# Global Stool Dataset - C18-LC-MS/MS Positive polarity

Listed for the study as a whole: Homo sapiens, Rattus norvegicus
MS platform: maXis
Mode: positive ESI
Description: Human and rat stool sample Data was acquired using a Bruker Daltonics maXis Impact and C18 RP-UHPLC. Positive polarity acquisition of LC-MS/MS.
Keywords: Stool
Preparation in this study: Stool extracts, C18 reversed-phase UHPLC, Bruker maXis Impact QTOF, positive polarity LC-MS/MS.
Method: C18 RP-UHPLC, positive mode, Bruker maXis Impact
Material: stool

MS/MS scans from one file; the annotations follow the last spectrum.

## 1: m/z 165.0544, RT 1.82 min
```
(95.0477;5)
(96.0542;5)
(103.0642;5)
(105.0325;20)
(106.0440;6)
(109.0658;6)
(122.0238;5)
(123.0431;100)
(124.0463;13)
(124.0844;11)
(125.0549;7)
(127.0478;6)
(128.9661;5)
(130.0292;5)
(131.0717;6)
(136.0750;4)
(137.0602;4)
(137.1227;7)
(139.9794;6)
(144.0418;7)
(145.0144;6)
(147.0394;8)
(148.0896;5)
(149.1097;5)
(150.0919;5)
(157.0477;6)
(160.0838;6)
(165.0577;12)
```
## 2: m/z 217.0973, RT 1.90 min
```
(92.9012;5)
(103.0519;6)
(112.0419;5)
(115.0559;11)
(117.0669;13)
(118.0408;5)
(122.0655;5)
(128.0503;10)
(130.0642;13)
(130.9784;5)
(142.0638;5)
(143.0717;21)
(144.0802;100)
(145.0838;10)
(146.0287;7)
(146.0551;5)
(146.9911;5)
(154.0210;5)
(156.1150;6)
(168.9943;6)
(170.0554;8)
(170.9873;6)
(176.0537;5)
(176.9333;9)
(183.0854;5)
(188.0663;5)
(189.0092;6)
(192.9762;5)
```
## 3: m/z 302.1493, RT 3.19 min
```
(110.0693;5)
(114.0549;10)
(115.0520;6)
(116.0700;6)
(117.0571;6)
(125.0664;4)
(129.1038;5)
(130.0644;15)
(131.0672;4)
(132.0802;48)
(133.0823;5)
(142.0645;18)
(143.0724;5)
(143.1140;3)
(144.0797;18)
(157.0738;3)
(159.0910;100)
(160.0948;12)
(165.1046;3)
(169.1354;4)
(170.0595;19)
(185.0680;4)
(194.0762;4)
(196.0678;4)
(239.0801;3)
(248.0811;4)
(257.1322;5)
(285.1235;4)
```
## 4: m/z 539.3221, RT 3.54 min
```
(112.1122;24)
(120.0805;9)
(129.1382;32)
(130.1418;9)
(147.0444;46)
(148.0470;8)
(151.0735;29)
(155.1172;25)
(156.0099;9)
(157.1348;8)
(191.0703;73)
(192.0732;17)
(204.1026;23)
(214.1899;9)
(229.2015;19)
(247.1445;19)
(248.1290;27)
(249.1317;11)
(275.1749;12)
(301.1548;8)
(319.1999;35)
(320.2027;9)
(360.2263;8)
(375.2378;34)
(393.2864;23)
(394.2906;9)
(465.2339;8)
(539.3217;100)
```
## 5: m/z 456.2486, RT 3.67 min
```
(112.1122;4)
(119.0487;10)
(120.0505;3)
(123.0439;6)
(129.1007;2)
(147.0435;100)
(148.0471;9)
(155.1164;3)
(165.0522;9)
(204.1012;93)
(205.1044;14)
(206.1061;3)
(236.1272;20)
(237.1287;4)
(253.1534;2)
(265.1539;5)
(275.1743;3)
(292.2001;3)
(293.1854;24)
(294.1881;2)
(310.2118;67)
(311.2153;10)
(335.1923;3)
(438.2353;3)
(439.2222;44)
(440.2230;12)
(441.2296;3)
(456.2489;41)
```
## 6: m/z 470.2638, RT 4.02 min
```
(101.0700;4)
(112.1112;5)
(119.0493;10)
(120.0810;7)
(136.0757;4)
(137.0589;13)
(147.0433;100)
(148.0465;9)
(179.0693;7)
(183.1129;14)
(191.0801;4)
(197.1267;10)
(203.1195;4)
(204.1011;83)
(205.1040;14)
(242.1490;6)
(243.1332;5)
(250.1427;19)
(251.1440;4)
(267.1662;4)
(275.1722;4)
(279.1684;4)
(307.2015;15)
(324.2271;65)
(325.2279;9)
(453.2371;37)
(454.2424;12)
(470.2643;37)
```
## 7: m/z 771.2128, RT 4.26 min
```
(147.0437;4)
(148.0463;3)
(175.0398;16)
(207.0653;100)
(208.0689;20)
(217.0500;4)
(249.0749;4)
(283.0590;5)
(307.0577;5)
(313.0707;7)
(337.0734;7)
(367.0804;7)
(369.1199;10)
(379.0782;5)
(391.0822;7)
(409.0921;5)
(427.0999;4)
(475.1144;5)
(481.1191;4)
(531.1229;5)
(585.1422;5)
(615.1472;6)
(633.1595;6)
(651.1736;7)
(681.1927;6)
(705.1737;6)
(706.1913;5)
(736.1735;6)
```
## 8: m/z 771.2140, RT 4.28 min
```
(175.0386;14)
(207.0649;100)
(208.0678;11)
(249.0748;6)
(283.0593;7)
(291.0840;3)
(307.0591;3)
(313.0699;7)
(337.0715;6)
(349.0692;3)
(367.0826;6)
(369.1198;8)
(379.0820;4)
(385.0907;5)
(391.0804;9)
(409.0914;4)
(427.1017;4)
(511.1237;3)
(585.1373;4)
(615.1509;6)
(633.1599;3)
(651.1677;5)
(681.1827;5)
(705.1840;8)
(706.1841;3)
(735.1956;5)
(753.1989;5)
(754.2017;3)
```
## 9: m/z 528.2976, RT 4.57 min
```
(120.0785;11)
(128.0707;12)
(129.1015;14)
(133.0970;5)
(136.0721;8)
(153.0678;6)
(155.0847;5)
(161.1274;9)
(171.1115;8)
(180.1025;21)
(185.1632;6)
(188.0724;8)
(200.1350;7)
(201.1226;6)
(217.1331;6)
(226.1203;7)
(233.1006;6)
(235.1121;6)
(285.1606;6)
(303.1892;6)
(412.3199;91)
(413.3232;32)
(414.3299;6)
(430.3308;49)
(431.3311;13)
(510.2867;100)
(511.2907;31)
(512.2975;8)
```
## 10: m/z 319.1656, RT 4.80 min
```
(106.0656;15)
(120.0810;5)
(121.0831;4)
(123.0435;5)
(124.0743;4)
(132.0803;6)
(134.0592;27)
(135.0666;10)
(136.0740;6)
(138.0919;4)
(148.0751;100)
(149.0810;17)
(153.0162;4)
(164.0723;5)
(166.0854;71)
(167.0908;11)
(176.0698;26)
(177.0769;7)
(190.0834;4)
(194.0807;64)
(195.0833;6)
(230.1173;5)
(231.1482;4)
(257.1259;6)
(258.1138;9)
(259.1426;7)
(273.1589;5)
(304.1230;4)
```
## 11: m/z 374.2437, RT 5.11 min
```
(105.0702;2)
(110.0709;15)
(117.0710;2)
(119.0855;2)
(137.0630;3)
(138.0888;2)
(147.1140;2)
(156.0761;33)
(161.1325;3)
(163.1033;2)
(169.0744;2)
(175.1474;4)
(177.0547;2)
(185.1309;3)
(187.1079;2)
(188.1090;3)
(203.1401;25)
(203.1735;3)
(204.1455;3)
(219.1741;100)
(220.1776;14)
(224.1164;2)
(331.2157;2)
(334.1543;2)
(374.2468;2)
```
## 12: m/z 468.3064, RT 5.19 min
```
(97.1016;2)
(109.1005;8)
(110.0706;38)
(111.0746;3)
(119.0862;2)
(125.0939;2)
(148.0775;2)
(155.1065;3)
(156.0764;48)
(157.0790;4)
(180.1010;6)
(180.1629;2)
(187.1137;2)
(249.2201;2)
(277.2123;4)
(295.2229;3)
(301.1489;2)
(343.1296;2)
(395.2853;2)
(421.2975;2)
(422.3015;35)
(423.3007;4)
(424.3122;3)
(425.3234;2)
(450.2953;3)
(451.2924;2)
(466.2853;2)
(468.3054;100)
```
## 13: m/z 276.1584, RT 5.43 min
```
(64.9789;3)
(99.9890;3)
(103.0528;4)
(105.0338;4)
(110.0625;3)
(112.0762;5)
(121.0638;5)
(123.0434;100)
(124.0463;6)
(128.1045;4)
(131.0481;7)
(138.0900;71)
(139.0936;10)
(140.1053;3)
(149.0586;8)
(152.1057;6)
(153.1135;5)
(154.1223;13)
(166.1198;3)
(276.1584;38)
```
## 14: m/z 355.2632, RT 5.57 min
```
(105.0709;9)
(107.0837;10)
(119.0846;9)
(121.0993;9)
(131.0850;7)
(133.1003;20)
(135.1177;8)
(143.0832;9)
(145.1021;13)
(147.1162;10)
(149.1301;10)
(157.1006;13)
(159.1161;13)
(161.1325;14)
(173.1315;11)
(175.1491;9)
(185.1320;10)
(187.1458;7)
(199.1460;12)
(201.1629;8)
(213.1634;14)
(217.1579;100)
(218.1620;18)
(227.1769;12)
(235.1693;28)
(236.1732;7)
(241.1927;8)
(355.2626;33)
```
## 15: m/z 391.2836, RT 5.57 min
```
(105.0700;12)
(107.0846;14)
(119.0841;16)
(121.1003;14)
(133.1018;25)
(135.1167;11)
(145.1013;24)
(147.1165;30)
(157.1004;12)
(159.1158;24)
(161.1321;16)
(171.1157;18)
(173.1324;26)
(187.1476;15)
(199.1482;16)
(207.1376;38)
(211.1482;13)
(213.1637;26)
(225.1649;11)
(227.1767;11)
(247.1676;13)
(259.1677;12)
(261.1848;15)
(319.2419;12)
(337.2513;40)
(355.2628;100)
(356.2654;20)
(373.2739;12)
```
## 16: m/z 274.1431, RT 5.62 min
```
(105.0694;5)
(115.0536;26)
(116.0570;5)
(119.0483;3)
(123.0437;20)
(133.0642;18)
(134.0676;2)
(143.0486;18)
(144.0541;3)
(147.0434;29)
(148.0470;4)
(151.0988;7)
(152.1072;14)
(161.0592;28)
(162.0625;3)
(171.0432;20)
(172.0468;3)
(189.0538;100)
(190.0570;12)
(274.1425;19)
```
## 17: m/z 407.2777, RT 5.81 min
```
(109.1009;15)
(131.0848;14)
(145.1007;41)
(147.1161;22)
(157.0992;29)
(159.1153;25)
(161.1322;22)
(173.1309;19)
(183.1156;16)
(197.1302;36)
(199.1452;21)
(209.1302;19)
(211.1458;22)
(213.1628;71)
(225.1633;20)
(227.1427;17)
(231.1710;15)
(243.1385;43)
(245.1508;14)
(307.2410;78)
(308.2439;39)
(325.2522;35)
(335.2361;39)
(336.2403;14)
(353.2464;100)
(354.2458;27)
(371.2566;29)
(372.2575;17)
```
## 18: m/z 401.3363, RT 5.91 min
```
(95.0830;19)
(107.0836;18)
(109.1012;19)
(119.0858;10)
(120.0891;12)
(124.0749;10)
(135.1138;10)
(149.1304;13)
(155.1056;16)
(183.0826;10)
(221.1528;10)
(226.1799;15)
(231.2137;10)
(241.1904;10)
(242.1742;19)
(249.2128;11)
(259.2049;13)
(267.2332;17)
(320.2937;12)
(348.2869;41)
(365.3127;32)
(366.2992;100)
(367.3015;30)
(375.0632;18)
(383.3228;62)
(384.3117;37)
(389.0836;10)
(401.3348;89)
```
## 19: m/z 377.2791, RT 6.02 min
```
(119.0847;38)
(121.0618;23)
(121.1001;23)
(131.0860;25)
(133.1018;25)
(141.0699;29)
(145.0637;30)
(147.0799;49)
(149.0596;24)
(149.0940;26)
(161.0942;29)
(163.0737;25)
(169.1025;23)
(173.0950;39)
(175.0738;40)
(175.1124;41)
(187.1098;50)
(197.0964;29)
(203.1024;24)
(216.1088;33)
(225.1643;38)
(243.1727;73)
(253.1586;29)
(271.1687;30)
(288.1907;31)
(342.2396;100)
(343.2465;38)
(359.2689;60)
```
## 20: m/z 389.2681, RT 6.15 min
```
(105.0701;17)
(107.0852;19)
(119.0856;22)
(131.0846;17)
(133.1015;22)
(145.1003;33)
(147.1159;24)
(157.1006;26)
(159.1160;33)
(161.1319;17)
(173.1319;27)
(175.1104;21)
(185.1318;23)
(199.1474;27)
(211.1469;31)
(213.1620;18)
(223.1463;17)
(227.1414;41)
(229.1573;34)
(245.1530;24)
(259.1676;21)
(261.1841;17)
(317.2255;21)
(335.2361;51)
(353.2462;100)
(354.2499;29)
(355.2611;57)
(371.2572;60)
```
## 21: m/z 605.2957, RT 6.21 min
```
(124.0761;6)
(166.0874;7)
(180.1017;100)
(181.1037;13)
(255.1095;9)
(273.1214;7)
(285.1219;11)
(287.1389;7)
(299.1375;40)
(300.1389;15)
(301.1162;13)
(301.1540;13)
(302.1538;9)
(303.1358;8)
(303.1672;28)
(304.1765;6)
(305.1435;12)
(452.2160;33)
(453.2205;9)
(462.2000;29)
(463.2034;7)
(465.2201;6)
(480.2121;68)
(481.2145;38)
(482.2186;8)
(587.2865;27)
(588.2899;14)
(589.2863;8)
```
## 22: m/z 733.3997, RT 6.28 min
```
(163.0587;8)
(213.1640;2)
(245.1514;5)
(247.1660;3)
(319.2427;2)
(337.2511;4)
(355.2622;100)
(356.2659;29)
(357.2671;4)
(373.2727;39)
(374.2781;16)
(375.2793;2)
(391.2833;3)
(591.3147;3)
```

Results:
1 (165.0544): Composition C9H9O3+; not identified further.
Peaks:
95.0477 C6H7O+ (loss of C3H2O2)
105.0325 C7H5O+ (loss of C2H4O2)
123.0431 C7H7O2+ (loss of C2H2O)
137.0602 C8H9O2+ (loss of CO)
2 (217.0973): Likely formula C12H12N2O2 ([M+H]+, ion C12H13N2O2+).
Peaks:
130.0642 C9H8N+ (loss of C3H5NO2)
142.0638 C10H8N+ (loss of C2H5NO2)
143.0717 C10H9N+•
144.0802 C10H10N+ (loss of C2H3NO2)
3 (302.1493): Composition C16H20N3O3+; not identified further.
Peaks:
114.0549 C5H8NO2+
116.0700 C5H10NO2+
130.0644 C9H8N+
132.0802 C9H10N+
142.0645 C10H8N+
144.0797 C10H10N+
159.0910 C10H11N2+
170.0595 C11H8NO+
285.1235 C16H17N2O3+ (loss of NH3)
4 (539.3221): Likely formula C30H42N4O5 ([M+H]+, ion C30H43N4O5+).
Candidates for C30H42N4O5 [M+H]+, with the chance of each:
COc1ccc(C=CC(=O)N2CCCCNCCCNC(c3ccc(O)cc3)CC(=O)NCCC2)cc1OC (in silico) (0.13)
other (0.87)
Peaks:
112.1122 C7H14N+
120.0805 C8H10N+
129.1382 C7H17N2+
147.0444 C9H7O2+
151.0735 C7H9N3O+•
155.1172 C8H15N2O+
191.0703 C11H11O3+
214.1899 C11H24N3O+
229.2015 C11H25N4O+
247.1445 C14H19N2O2+
248.1290 C17H16N2+•
275.1749 C16H23N2O2+
301.1548 C17H21N2O3+
319.1999 C18H27N2O3+
360.2263 C20H30N3O3+
375.2378 C20H31N4O3+
465.2339 C27H33N2O5+ (loss of C3H10N2)
539.3217 C30H43N4O5+ (precursor)
5 (456.2486): Composition C25H34N3O5+; not identified further.
Peaks:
112.1122 C7H14N+
119.0487 C8H7O+
123.0439 C7H7O2+
147.0435 C9H7O2+
204.1012 C12H14NO2+
236.1272 C13H18NO3+
265.1539 C14H21N2O3+
293.1854 C16H25N2O3+
310.2118 C16H28N3O3+
439.2222 C25H31N2O5+ (loss of NH3)
456.2489 C25H34N3O5+ (precursor)
6 (470.2638): Likely formula C26H35N3O5 ([M+H]+, ion C26H36N3O5+).
Peaks:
112.1112 C7H14N+
119.0493 C8H7O+
120.0810 C8H10N+
136.0757 C8H10NO+
137.0589 C8H9O2+
147.0433 C9H7O2+
179.0693 C10H11O3+
183.1129 C9H15N2O2+
197.1267 C10H17N2O2+
204.1011 C12H14NO2+
242.1490 C11H20N3O3+
243.1332 C11H19N2O4+
250.1427 C14H20NO3+
279.1684 C15H23N2O3+
307.2015 C17H27N2O3+
324.2271 C17H30N3O3+
453.2371 C26H33N2O5+ (loss of NH3)
470.2643 C26H36N3O5+ (precursor)
7 (771.2128): Composition C37H39O18+; not identified further.
Peaks:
147.0437 C9H7O2+
207.0653 C11H11O4+
217.0500 C12H9O4+
249.0749 C13H13O5+
283.0590 C16H11O5+
307.0577 C18H11O5+
313.0707 C17H13O6+
337.0734 C12H17O11+
367.0804 C20H15O7+
379.0782 C21H15O7+
391.0822 C22H15O7+
409.0921 C22H17O8+
427.0999 C22H19O9+
481.1191 C18H25O15+
531.1229 C29H23O10+
585.1422 C25H29O16+
705.1737 C36H33O15+ (loss of CH6O3)
8 (771.2140): Composition C37H39O18+; not identified further.
Peaks:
175.0386 C10H7O3+
207.0649 C11H11O4+
249.0748 C13H13O5+
283.0593 C16H11O5+
313.0699 C17H13O6+
337.0715 C19H13O6+
385.0907 C20H17O8+
391.0804 C22H15O7+
409.0914 C22H17O8+
427.1017 C22H19O9+
615.1509 C26H31O17+
651.1677 C33H31O14+
681.1827 C34H33O15+ (loss of C3H6O3)
753.1989 C37H37O17+ (loss of H2O)
9 (528.2976): Likely formula C27H45NO7S ([M+H]+, ion C27H46NO7S+).
Peaks:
128.0707 C6H10NO2+
155.0847 C12H11+
188.0724 C8H14NO2S+
226.1203 C15H16NO+
233.1006 C10H17O6+
235.1121 C17H15O+
285.1606 C22H21+
412.3199 C24H46NO2S+
430.3308 C27H44NO3+ (loss of H2O4S)
510.2867 C27H44NO6S+ (loss of H2O)
10 (319.1656): Likely formula C17H22N2O4 ([M+H]+, ion C17H23N2O4+).
Peaks:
106.0656 C7H8N+
120.0810 C8H10N+
123.0435 C7H7O2+
132.0803 C9H10N+
134.0592 C8H8NO+
136.0740 C8H10NO+
138.0919 C8H12NO+
148.0751 C9H10NO+
166.0854 C9H12NO2+
176.0698 C10H10NO2+
194.0807 C10H12NO3+
230.1173 C14H16NO2+ (loss of C3H7NO2)
257.1259 C15H17N2O2+ (loss of C2H6O2)
259.1426 C15H19N2O2+ (loss of C2H4O2)
273.1589 C16H21N2O2+ (loss of CH2O2)
11 (374.2437): Likely formula C21H31N3O3 ([M+H]+, ion C21H32N3O3+).
Candidates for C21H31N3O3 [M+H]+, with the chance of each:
CC(C)(C)c1cc(CNC(Cc2cnc[nH]2)C(=O)O)cc(C(C)(C)C)c1O (in silico) (0.20)
other (0.80)
Peaks:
110.0709 C5H8N3+
156.0761 C6H10N3O2+
175.1474 C13H19+
203.1401 C12H17N3+•
219.1741 C15H23O+
12 (468.3064): Likely formula C24H41N3O6 ([M+H]+, ion C24H42N3O6+).
Peaks:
97.1016 C7H13+
109.1005 C8H13+
110.0706 C5H8N3+
155.1065 C9H15O2+
156.0764 C6H10N3O2+
180.1010 C10H14NO2+
277.2123 C13H29N2O4+
295.2229 C13H31N2O5+
422.3015 C23H40N3O4+ (loss of CH2O2)
424.3122 C23H42N3O4+ (loss of CO2)
450.2953 C24H40N3O5+ (loss of H2O)
468.3054 C24H42N3O6+ (precursor)
13 (276.1584): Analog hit: Piperanine | O=C(C=CCCc1ccc2c(c1)OCO2)N1CCCCC1 | [M+H]+ | delta -12.0000 | -C. 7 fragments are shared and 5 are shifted. Formula C16H21NO3, [M+H]+. The formula is firmer than the structure.
Peaks:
112.0762 C6H10NO+
123.0434 C7H7O2+
131.0481 C9H7O+
138.0900 C8H12NO+
140.1053 C8H14NO+
149.0586 C9H9O2+
152.1057 C9H14NO+
154.1223 C9H16NO+
276.1584 C16H22NO3+ (precursor)
14 (355.2632): Composition C24H35O2+; not identified further. Possibly formed in the source.
Peaks:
119.0846 C9H11+
131.0850 C10H11+
133.1003 C10H13+
147.1162 C11H15+
157.1006 C12H13+
159.1161 C12H15+
161.1325 C12H17+
173.1315 C13H17+
185.1320 C14H17+
199.1460 C15H19+
201.1629 C15H21+
213.1634 C16H21+
217.1579 C15H21O+
227.1769 C17H23+
235.1693 C15H23O2+
241.1927 C18H25+
355.2626 C24H35O2+ (precursor)
15 (391.2836): Putatively cholic acid (C24H40O5, [M+H-H2O]+): CC(CCC(=O)O)C1CCC2C3C(O)CC4CC(O)CCC4(C)C3CC(O)C12C Could also be Muricholic acid (CC(CCC(=O)O)C1CCC2C3C(O)C(O)C4CC(O)CCC4(C)C3CCC12C).
Peaks:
105.0700 C8H9+
107.0846 C8H11+
119.0841 C9H11+
121.1003 C9H13+
135.1167 C10H15+
145.1013 C11H13+
147.1165 C11H15+
157.1004 C12H13+
159.1158 C12H15+
161.1321 C12H17+
171.1157 C13H15+
173.1324 C13H17+
187.1476 C14H19+
199.1482 C15H19+
207.1376 C13H19O2+
211.1482 C16H19+
213.1637 C16H21+
247.1676 C16H23O2+
259.1677 C17H23O2+
261.1848 C17H25O2+
319.2419 C24H31+ (loss of H8O4)
337.2513 C24H33O+ (loss of 3 H2O)
355.2628 C24H35O2+ (loss of 2 H2O)
373.2739 C24H37O3+ (loss of H2O)
16 (274.1431): Composition C16H20NO3+; not identified further.
Peaks:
105.0694 C8H9+
115.0536 C9H7+
123.0437 C7H7O2+
133.0642 C9H9O+
143.0486 C10H7O+
147.0434 C9H7O2+
152.1072 C9H14NO+
161.0592 C10H9O2+
171.0432 C11H7O2+
189.0538 C11H9O3+ (loss of C5H11N)
274.1425 C16H20NO3+ (precursor)
17 (407.2777): Level 2: 3-alpha-7-beta-12-keto | C24H38O5 | [M+H]+ | OC1CCC2(C)C(C1)CC(O)C1C2CC(=O)C2(C)C(C(C)CCC(=O)O)CCC12.
Peaks:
131.0848 C10H11+
145.1007 C11H13+
147.1161 C11H15+
159.1153 C12H15+
161.1322 C12H17+
173.1309 C13H17+
183.1156 C14H15+
197.1302 C15H17+
209.1302 C16H17+
211.1458 C16H19+
213.1628 C16H21+
245.1508 C16H21O2+
307.2410 C23H31+
325.2522 C23H33O+ (loss of CH6O4)
335.2361 C24H31O+ (loss of H8O4)
353.2464 C24H33O2+ (loss of 3 H2O)
371.2566 C24H35O3+ (loss of 2 H2O)
18 (401.3363): Likely formula C22H44N2O4 ([M+H]+, ion C22H45N2O4+).
Peaks:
109.1012 C8H13+
119.0858 C9H11+
124.0749 C7H10NO+
155.1056 C9H15O2+
226.1799 C13H24NO2+
241.1904 C13H25N2O2+
242.1742 C13H24NO3+
320.2937 C21H38NO+ (loss of CH7NO3)
348.2869 C22H38NO2+ (loss of 2 H2O + NH3)
365.3127 C22H41N2O2+ (loss of 2 H2O)
366.2992 C22H40NO3+ (loss of H2O + NH3)
383.3228 C22H43N2O3+ (loss of H2O)
384.3117 C22H42NO4+ (loss of NH3)
401.3348 C22H45N2O4+ (precursor)
19 (377.2791): Best ion formula, uncertain: C22H37N2O3+.
Peaks:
119.0847 C9H11+
121.1001 C9H13+
131.0860 C10H11+
141.0699 C11H9+
145.0637 C10H9O+
147.0799 C10H11O+
149.0596 C9H9O2+
161.0942 C11H13O+
163.0737 C10H11O2+
173.0950 C12H13O+
175.0738 C11H11O2+
187.1098 C13H15O+
197.0964 C14H13O+
243.1727 C17H23O+
342.2396 C22H32NO2+ (loss of H2O + NH3)
359.2689 C22H35N2O2+ (loss of H2O)
20 (389.2681): Composition C24H37O4+; not identified further. Likely class: Steroids and steroid derivatives.
Peaks:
105.0701 C8H9+
107.0852 C8H11+
119.0856 C9H11+
131.0846 C10H11+
133.1015 C10H13+
145.1003 C11H13+
147.1159 C11H15+
157.1006 C12H13+
159.1160 C12H15+
161.1319 C12H17+
173.1319 C13H17+
175.1104 C12H15O+
185.1318 C14H17+
199.1474 C15H19+
211.1469 C16H19+
213.1620 C16H21+
227.1414 C16H19O+
229.1573 C16H21O+
245.1530 C16H21O2+
259.1676 C17H23O2+
261.1841 C17H25O2+
317.2255 C24H29+ (loss of H8O4)
335.2361 C24H31O+ (loss of 3 H2O)
353.2462 C24H33O2+ (loss of 2 H2O)
371.2572 C24H35O3+ (loss of H2O)
21 (605.2957): Likely formula C33H40N4O7 ([M+H]+, ion C33H41N4O7+).
Peaks:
124.0761 C7H10NO+
180.1017 C10H14NO2+
273.1214 C15H17N2O3+
285.1219 C16H17N2O3+
287.1389 C16H19N2O3+
299.1375 C17H19N2O3+
301.1162 C16H17N2O4+
301.1540 C17H21N2O3+
302.1538 C21H20NO+
303.1358 C21H19O2+
303.1672 C17H23N2O3+
305.1435 C11H21N4O6+
452.2160 C25H30N3O5+
462.2000 C26H28N3O5+
587.2865 C33H39N4O6+ (loss of H2O)
22 (733.3997): Composition C36H61O15+; not identified further. Likely class: Steroids and steroid derivatives.
Peaks:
163.0587 C6H11O5+
245.1514 C16H21O2+
337.2511 C24H33O+
355.2622 C24H35O2+
373.2727 C24H37O3+
